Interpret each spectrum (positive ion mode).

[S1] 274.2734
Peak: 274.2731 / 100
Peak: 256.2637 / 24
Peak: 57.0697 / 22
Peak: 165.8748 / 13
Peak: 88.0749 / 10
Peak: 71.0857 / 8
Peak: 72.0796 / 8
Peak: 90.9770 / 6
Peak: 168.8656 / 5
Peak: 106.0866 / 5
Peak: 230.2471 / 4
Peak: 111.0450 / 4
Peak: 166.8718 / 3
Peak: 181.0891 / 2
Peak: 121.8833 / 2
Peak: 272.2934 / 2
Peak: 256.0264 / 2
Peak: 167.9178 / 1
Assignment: C16H36NO2+; most likely C16H35NO2 as [M+H]+. No structure assigned.
Peak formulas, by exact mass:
m/z 57.0697 C4H9+
m/z 71.0857 C5H11+
m/z 72.0796 C4H10N+
m/z 88.0749 C4H10NO+
m/z 106.0866 C4H12NO2+
m/z 230.2471 C14H32NO+ loss of C2H4O
m/z 256.2637 C16H34NO+ loss of H2O
m/z 274.2731 C16H36NO2+ precursor
Structure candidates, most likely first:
Lauryldiethanolamine, CCCCCCCCCCCCN(CCO)CCO as [M+H]+: 0.39
Palmitic acid, CCCCCCCCCCCCCCCC(=O)O as [M+NH4]+: 0.07
something else: 0.54

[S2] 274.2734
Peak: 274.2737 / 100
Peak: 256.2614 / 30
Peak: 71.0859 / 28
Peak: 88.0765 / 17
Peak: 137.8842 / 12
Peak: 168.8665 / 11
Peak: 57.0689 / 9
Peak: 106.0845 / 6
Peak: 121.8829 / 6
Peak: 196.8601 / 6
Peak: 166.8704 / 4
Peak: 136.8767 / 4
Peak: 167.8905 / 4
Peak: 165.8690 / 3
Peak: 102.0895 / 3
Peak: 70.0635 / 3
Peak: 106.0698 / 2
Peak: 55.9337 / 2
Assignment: C16H36NO2+; most likely C16H35NO2 as [M+H]+. No structure assigned.
Peak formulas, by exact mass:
m/z 57.0689 C4H9+
m/z 71.0859 C5H11+
m/z 88.0765 C4H10NO+
m/z 256.2614 C16H34NO+ loss of H2O
m/z 274.2737 C16H36NO2+ precursor
Structure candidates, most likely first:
Lauryldiethanolamine, CCCCCCCCCCCCN(CCO)CCO as [M+H]+: 0.39
Palmitic acid, CCCCCCCCCCCCCCCC(=O)O as [M+NH4]+: 0.07
something else: 0.54

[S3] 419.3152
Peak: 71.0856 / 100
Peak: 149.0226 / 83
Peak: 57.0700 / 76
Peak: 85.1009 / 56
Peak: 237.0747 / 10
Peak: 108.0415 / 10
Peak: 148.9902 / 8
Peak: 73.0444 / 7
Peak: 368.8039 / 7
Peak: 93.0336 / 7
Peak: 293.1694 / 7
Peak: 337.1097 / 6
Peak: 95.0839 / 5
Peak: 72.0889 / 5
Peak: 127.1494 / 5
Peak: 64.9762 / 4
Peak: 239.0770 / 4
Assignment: Level 2: Diisononyl phthalate | C26H42O4 | [M+H]+ | CC(C)CCCCCCOC(=O)c1ccccc1C(=O)OCCCCCCC(C)C No standard was run, so an isomer is possible. (Benzenoids / Benzene and substituted derivatives). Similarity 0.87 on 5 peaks.
Peak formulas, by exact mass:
m/z 57.0700 C4H9+
m/z 71.0856 C5H11+
m/z 85.1009 C6H13+
m/z 149.0226 C8H5O3+

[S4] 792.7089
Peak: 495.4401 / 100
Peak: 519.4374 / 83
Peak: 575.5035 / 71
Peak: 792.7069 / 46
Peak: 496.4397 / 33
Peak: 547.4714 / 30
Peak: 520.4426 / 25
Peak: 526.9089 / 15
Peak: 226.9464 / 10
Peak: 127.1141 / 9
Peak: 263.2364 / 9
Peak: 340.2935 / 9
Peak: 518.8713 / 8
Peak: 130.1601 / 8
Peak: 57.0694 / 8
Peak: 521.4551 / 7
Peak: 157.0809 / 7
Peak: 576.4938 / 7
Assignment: [M+NH4]+ of TG 46:2, C49H90O6 (rule-based lipid annotation). Only the total of carbons and double bonds is known.
Peak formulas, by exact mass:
m/z 57.0694 C4H9+
m/z 263.2364 C18H31O+
m/z 495.4401 C31H59O4+
m/z 519.4374 C33H59O4+
m/z 521.4551 C33H61O4+
m/z 547.4714 C35H63O4+
m/z 575.5035 C37H67O4+
m/z 576.4938 C36H66NO4+
m/z 792.7069 C49H94NO6+ precursor

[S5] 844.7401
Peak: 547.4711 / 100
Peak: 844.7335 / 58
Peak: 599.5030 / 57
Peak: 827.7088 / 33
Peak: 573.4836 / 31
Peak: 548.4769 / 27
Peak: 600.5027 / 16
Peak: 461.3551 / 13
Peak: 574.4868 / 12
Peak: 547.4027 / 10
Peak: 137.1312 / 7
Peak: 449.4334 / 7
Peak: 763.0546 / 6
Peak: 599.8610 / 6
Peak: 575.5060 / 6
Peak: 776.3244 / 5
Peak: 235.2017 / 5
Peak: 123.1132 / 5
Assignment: Lipid: TG 50:4 (C53H94O6, [M+NH4]+). Sum composition; the individual chains are not resolved.
Peak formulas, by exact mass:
m/z 137.1312 C10H17+
m/z 449.4334 C30H57O2+
m/z 547.4711 C35H63O4+
m/z 573.4836 C37H65O4+
m/z 599.5030 C39H67O4+
m/z 827.7088 C53H95O6+ loss of NH3
m/z 844.7335 C53H98NO6+ precursor

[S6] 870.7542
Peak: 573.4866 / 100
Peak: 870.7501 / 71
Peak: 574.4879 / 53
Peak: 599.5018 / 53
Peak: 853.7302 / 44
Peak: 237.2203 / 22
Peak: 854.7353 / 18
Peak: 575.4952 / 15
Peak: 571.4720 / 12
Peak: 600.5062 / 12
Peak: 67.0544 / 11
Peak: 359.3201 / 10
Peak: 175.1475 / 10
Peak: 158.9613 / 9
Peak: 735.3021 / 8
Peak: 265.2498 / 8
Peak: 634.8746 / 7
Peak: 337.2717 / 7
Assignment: [M+NH4]+ of TG 52:5, C55H96O6 (rule-based lipid annotation). Sum composition; the individual chains are not resolved.
Peak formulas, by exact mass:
m/z 67.0544 C5H7+
m/z 175.1475 C13H19+
m/z 237.2203 C16H29O+
m/z 337.2717 C21H37O3+
m/z 571.4720 C37H63O4+
m/z 573.4866 C37H65O4+
m/z 599.5018 C39H67O4+
m/z 853.7302 C55H97O6+ loss of NH3
m/z 870.7501 C55H100NO6+ precursor

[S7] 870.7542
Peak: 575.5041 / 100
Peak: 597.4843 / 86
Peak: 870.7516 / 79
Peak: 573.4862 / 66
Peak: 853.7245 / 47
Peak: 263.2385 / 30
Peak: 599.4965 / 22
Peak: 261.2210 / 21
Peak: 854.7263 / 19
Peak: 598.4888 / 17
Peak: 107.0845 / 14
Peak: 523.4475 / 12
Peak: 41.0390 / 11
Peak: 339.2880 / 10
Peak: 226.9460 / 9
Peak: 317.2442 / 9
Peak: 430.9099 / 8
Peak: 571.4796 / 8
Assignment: triacylglycerol; TG 52:5; C55H96O6; [M+NH4]+. Only the total of carbons and double bonds is known.
Peak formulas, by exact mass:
m/z 41.0390 C3H5+
m/z 107.0845 C8H11+
m/z 261.2210 C18H29O+
m/z 339.2880 C21H39O3+
m/z 523.4475 C36H59O2+
m/z 573.4862 C37H65O4+
m/z 575.5041 C37H67O4+
m/z 597.4843 C39H65O4+
m/z 853.7245 C55H97O6+ loss of NH3
m/z 870.7516 C55H100NO6+ precursor

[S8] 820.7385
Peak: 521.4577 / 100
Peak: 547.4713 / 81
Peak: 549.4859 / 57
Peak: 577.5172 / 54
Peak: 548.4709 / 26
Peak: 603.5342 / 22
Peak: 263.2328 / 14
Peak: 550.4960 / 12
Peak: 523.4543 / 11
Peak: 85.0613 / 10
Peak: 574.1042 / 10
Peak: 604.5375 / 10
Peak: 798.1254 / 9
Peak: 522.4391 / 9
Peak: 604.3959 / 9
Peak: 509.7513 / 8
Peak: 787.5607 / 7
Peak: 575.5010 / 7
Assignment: Level 3: TG 48:2 | C51H94O6 | [M+NH4]+. Only the total of carbons and double bonds is known.
Peak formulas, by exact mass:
m/z 521.4577 C33H61O4+
m/z 547.4713 C35H63O4+
m/z 549.4859 C35H65O4+
m/z 575.5010 C37H67O4+
m/z 577.5172 C37H69O4+
m/z 603.5342 C39H71O4+

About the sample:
Source: Homo sapiens
Acquired on: 6545 Q-TOF LC/MS
Study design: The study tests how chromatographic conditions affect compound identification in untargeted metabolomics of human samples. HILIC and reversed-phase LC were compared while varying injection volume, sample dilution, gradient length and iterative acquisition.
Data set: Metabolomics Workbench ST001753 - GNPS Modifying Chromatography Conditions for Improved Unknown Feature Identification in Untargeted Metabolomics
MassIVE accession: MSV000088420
